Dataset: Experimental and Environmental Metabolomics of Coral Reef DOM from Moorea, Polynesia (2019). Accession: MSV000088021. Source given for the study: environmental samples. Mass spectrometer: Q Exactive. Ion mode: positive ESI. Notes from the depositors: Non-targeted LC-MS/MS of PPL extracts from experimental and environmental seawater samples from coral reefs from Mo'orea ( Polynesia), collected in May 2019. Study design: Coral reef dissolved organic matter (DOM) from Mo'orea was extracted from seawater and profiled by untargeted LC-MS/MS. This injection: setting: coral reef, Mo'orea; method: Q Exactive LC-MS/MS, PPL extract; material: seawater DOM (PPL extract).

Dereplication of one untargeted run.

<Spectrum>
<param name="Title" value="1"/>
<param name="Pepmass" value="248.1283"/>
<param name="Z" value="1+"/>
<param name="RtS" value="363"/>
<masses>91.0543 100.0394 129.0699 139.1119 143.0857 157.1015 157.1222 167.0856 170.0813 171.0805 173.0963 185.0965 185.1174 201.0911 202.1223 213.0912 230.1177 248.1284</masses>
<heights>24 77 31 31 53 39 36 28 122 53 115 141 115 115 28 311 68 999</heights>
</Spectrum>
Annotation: Ion C14H18NO3+, likely [M+H]+ of C14H17NO3; structure open. Estimated probability 0.86.
Peaks: 91.0543 = C7H7+ | 100.0394 = C4H6NO2+ | 129.0699 = C10H9+ | 139.1119 = C9H15O+ | 143.0857 = C11H11+ | 157.1015 = C12H13+ (C2H5NO3 lost) | 167.0856 = C13H11+ (CH7NO3 lost) | 170.0813 = C8H12NO3+ (C6H6 lost) | 171.0805 = C12H11O+ (C2H7NO2 lost) | 173.0963 = C12H13O+ (C2H5NO2 lost) | 185.0965 = C13H13O+ (CH5NO2 lost) | 201.0911 = C13H13O2+ (CH5NO lost) | 202.1223 = C13H16NO+ (CH2O2 lost) | 213.0912 = C14H13O2+ (H2O + NH3 lost) | 230.1177 = C14H16NO2+ (H2O lost) | 248.1284 = precursor

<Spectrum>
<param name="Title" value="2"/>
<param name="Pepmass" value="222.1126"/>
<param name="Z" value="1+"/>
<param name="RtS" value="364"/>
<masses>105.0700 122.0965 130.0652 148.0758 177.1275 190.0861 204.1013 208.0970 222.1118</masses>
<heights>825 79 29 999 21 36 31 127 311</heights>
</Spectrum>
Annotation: Ion C12H16NO3+, likely [M+H]+ of C12H15NO3; structure open. Likely class: Fatty Acyls. Estimated probability 1.00.
Peaks: 105.0700 = C8H9+ | 122.0965 = C8H12N+ | 148.0758 = C9H10NO+ (C3H6O2 lost) | 208.0970 = C11H14NO3+ (CH2 lost) | 222.1118 = precursor
Candidates for C12H15NO3 [M+H]+, with the chance of each: methyl 3-oxo-3-(2-phenylethylamino)propanoate, COC(=O)CC(=O)NCCc1ccccc1, p=0.18 | O=C(O)CCC(=O)NCCc1ccccc1, p=0.04 | something else, p=0.78

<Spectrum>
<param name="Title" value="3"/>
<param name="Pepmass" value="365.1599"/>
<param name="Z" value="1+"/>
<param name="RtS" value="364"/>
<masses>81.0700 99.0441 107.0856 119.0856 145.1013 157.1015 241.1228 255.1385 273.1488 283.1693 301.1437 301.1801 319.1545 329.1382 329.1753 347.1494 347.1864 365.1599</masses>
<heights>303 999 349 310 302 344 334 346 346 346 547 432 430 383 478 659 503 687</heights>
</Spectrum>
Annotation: Composition C19H25O7+; not identified further. Estimated probability 1.00.
Peaks: 81.0700 = C6H9+ | 99.0441 = C5H7O2+ | 107.0856 = C8H11+ | 119.0856 = C9H11+ | 145.1013 = C11H13+ | 157.1015 = C12H13+ | 241.1228 = C16H17O2+ | 255.1385 = C17H19O2+ | 273.1488 = C17H21O3+ (C2H4O4 lost) | 301.1437 = C18H21O4+ (CH2O2 + H2O lost) | 319.1545 = C18H23O5+ (CH2O2 lost) | 329.1382 = C19H21O5+ (2 H2O lost) | 347.1494 = C19H23O6+ (H2O lost) | 365.1599 = precursor

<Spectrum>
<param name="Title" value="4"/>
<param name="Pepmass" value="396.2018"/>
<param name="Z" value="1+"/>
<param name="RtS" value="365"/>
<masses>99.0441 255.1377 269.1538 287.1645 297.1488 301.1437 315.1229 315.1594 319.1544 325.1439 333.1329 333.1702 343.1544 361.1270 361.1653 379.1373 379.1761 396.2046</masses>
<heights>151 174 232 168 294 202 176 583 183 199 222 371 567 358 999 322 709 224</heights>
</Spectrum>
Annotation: Ion C20H30NO7+, likely [M+NH4]+ of C20H26O7; structure open. Estimated probability 0.99.
Peaks: 99.0441 = C5H7O2+ | 255.1377 = C17H19O2+ | 269.1538 = C18H21O2+ | 287.1645 = C18H23O3+ | 297.1488 = C19H21O3+ (CH9NO4 lost) | 301.1437 = C18H21O4+ (C2H9NO3 lost) | 315.1229 = C18H19O5+ (C2H11NO2 lost) | 315.1594 = C19H23O4+ (CH7NO3 lost) | 319.1544 = C18H23O5+ (C2H7NO2 lost) | 325.1439 = C20H21O4+ (H9NO3 lost) | 333.1329 = C18H21O6+ (C2H9NO lost) | 333.1702 = C19H25O5+ (CH5NO2 lost) | 343.1544 = C20H23O5+ (2 H2O + NH3 lost) | 361.1653 = C20H25O6+ (H2O + NH3 lost) | 379.1761 = C20H27O7+ (NH3 lost) | 396.2046 = precursor

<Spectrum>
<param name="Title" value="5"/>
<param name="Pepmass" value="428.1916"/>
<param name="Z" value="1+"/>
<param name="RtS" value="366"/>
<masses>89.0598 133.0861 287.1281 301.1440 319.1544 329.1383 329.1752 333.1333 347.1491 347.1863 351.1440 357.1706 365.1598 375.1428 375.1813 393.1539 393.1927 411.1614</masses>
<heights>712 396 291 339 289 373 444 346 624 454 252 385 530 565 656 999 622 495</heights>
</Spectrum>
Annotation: Ion C20H30NO9+, likely [M+NH4]+ of C20H26O9; structure open. Estimated probability 0.97.
Peaks: 89.0598 = C4H9O2+ | 133.0861 = C6H13O3+ | 287.1281 = C17H19O4+ | 301.1440 = C18H21O4+ | 319.1544 = C18H23O5+ | 329.1383 = C19H21O5+ (CH9NO4 lost) | 333.1333 = C18H21O6+ (C2H9NO3 lost) | 347.1491 = C19H23O6+ (CH7NO3 lost) | 351.1440 = C18H23O7+ (C2H7NO2 lost) | 365.1598 = C19H25O7+ (CH5NO2 lost) | 393.1539 = C20H25O8+ (H2O + NH3 lost)

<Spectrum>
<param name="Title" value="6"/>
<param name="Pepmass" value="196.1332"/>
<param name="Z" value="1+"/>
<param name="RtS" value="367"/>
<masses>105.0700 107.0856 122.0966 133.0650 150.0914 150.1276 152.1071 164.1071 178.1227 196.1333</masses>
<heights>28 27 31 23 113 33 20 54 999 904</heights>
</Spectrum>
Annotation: Composition C11H18NO2+; not identified further. Estimated probability 1.00.
Peaks: 150.0914 = C9H12NO+ (C2H6O lost) | 164.1071 = C10H14NO+ (CH4O lost) | 178.1227 = C11H16NO+ (H2O lost) | 196.1333 = precursor

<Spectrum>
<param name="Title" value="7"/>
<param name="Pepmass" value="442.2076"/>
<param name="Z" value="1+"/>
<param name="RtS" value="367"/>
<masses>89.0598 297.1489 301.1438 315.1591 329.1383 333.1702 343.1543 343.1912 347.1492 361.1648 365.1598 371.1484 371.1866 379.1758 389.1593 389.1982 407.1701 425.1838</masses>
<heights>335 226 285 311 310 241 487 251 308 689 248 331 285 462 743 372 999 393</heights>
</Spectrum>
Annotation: Ion C21H32NO9+, likely [M+NH4]+ of C21H28O9; structure open. Estimated probability 0.99.
Peaks: 89.0598 = C4H9O2+ | 297.1489 = C19H21O3+ | 301.1438 = C18H21O4+ | 315.1591 = C19H23O4+ | 329.1383 = C19H21O5+ | 333.1702 = C19H25O5+ | 343.1543 = C20H23O5+ (CH9NO4 lost) | 347.1492 = C19H23O6+ (C2H9NO3 lost) | 361.1648 = C20H25O6+ (CH7NO3 lost) | 365.1598 = C19H25O7+ (C2H7NO2 lost) | 371.1484 = C21H23O6+ (H9NO3 lost) | 379.1758 = C20H27O7+ (CH5NO2 lost) | 389.1593 = C21H25O7+ (2 H2O + NH3 lost) | 407.1701 = C21H27O8+ (H2O + NH3 lost)

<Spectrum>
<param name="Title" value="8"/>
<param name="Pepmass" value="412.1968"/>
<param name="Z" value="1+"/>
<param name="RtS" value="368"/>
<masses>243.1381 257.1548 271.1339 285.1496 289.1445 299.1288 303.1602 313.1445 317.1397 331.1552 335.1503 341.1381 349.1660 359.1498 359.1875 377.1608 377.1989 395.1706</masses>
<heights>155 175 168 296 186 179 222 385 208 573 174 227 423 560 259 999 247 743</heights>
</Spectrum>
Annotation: Ion C20H30NO8+, likely [M+NH4]+ of C20H26O8; structure open. Estimated probability 0.99.
Peaks: 243.1381 = C16H19O2+ | 271.1339 = C17H19O3+ | 285.1496 = C18H21O3+ | 289.1445 = C17H21O4+ | 299.1288 = C18H19O4+ | 303.1602 = C18H23O4+ | 313.1445 = C19H21O4+ (CH9NO4 lost) | 317.1397 = C18H21O5+ (C2H9NO3 lost) | 331.1552 = C19H23O5+ (CH7NO3 lost) | 335.1503 = C18H23O6+ (C2H7NO2 lost) | 341.1381 = C20H21O5+ (H9NO3 lost) | 349.1660 = C19H25O6+ (CH5NO2 lost) | 359.1498 = C20H23O6+ (2 H2O + NH3 lost) | 377.1608 = C20H25O7+ (H2O + NH3 lost) | 395.1706 = C20H27O8+ (NH3 lost)

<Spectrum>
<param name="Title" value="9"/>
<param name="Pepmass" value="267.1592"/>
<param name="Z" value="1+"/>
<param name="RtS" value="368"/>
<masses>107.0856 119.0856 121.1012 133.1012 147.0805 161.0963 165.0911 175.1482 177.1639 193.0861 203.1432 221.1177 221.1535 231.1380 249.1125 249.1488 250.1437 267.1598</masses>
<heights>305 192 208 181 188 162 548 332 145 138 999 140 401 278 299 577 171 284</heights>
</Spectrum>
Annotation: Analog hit: parthenolide | C=C1C(=O)OC2C1CCC(C)=CCCC1(C)OC21 | [M+H]+ | delta +18.0106 | +H2O. That gives C15H23O4+. The formula is firmer than the structure.
Peaks: 107.0856 = C8H11+ | 119.0856 = C9H11+ | 121.1012 = C9H13+ | 133.1012 = C10H13+ | 147.0805 = C10H11O+ | 161.0963 = C11H13O+ | 165.0911 = C10H13O2+ | 175.1482 = C13H19+ (C2H4O4 lost) | 193.0861 = C11H13O3+ (C4H10O lost) | 203.1432 = C14H19O+ (CH2O2 + H2O lost) | 221.1177 = C13H17O3+ (C2H6O lost) | 221.1535 = C14H21O2+ (CH2O2 lost) | 231.1380 = C15H19O2+ (2 H2O lost) | 249.1488 = C15H21O3+ (H2O lost) | 267.1598 = precursor

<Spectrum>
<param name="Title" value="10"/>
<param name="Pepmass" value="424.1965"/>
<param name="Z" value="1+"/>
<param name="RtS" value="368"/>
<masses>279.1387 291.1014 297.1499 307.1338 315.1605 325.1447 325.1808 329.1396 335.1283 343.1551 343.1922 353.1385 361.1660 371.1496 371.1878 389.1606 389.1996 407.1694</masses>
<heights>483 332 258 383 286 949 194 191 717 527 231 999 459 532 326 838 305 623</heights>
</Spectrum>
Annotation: Ion C21H30NO8+, likely [M+NH4]+ of C21H26O8; structure open. Estimated probability 0.95.
Peaks: 279.1387 = C19H19O2+ | 291.1014 = C19H15O3+ | 307.1338 = C20H19O3+ | 325.1447 = C20H21O4+ (CH9NO4 lost) | 329.1396 = C19H21O5+ (C2H9NO3 lost) | 335.1283 = C21H19O4+ (H11NO4 lost) | 343.1551 = C20H23O5+ (CH7NO3 lost) | 353.1385 = C21H21O5+ (H9NO3 lost) | 361.1660 = C20H25O6+ (CH5NO2 lost) | 371.1496 = C21H23O6+ (2 H2O + NH3 lost) | 389.1606 = C21H25O7+ (H2O + NH3 lost) | 407.1694 = C21H27O8+ (NH3 lost)

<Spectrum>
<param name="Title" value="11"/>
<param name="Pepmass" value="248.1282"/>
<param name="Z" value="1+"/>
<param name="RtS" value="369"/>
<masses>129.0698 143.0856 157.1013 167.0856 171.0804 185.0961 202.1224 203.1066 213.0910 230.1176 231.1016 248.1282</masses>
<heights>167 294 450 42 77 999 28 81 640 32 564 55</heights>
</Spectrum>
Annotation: Composition C14H18NO3+; not identified further. Estimated probability 1.00.
Peaks: 129.0698 = C10H9+ | 143.0856 = C11H11+ | 157.1013 = C12H13+ (C2H5NO3 lost) | 167.0856 = C13H11+ (CH7NO3 lost) | 171.0804 = C12H11O+ (C2H7NO2 lost) | 185.0961 = C13H13O+ (CH5NO2 lost) | 203.1066 = C13H15O2+ (CH3NO lost) | 213.0910 = C14H13O2+ (H2O + NH3 lost) | 231.1016 = C14H15O3+ (NH3 lost) | 248.1282 = precursor

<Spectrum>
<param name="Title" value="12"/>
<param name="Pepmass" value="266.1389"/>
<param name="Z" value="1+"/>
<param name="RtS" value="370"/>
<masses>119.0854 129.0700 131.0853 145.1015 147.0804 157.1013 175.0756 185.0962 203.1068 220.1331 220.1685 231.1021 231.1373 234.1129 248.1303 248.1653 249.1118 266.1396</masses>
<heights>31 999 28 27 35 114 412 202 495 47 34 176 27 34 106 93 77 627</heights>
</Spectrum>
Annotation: Composition C14H20NO4+; not identified further. Estimated probability 1.00.
Peaks: 129.0700 = C10H9+ | 157.1013 = C12H13+ | 175.0756 = C11H11O2+ (C3H9NO2 lost) | 185.0962 = C13H13O+ (CH7NO3 lost) | 203.1068 = C13H15O2+ (CH5NO2 lost) | 220.1331 = C13H18NO2+ (CH2O2 lost) | 231.1021 = C14H15O3+ (H2O + NH3 lost) | 249.1118 = C14H17O4+ (NH3 lost) | 266.1396 = precursor
